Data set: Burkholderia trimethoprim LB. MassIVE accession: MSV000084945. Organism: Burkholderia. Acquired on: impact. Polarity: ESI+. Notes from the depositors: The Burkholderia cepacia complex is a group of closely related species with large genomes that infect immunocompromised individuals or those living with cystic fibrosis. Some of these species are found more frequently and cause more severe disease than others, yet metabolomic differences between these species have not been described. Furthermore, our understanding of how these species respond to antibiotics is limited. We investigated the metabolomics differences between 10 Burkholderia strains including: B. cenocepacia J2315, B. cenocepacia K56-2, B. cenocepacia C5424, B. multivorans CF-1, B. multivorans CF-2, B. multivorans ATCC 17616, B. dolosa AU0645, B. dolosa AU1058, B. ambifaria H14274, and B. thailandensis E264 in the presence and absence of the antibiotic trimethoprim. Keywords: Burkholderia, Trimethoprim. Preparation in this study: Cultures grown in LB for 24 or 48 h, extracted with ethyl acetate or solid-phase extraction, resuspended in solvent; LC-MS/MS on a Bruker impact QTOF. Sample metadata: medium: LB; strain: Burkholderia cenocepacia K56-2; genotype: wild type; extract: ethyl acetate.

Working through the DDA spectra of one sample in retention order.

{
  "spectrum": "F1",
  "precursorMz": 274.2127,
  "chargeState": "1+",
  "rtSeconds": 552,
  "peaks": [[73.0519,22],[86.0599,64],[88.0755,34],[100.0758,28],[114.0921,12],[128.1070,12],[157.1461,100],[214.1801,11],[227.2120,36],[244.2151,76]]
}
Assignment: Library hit: Fragin; C13H27N3O3; [M+H]+; CCCCCCCC(=O)NCC(C(C)C)[N+]([O-])=NO.
Peak assignments: 86.0599 C4H8NO+ | 88.0755 C4H10NO+ | 100.0758 C5H10NO+ | 114.0921 C6H12NO+ | 128.1070 C7H14NO+ | 214.1801 C12H24NO2+

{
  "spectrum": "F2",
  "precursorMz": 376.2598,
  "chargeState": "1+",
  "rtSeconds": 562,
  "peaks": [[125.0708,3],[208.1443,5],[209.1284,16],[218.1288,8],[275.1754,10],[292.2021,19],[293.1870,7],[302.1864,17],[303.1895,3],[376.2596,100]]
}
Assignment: Ion formula C21H34N3O3+; adduct and structure open. Likely class: Benzene and substituted derivatives.
Peak assignments: 125.0708 C6H9N2O+ | 208.1443 C11H18N3O+ | 209.1284 C11H17N2O2+ | 218.1288 C12H16N3O+ | 275.1754 C16H23N2O2+ | 292.2021 C16H26N3O2+ | 302.1864 C17H24N3O2+ | 376.2596 C21H34N3O3+ precursor

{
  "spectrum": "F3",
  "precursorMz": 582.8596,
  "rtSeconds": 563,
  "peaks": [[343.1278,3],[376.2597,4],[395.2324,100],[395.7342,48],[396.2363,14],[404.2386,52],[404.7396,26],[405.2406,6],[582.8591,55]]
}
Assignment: No annotation.

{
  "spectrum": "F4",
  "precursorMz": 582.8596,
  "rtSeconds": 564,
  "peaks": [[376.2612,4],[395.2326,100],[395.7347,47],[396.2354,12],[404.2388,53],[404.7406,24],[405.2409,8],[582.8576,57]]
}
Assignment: Unknown.

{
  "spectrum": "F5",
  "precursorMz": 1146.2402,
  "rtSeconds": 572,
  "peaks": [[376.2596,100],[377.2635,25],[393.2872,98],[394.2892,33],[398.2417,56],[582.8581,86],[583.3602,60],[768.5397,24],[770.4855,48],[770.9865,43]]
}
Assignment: Unknown.
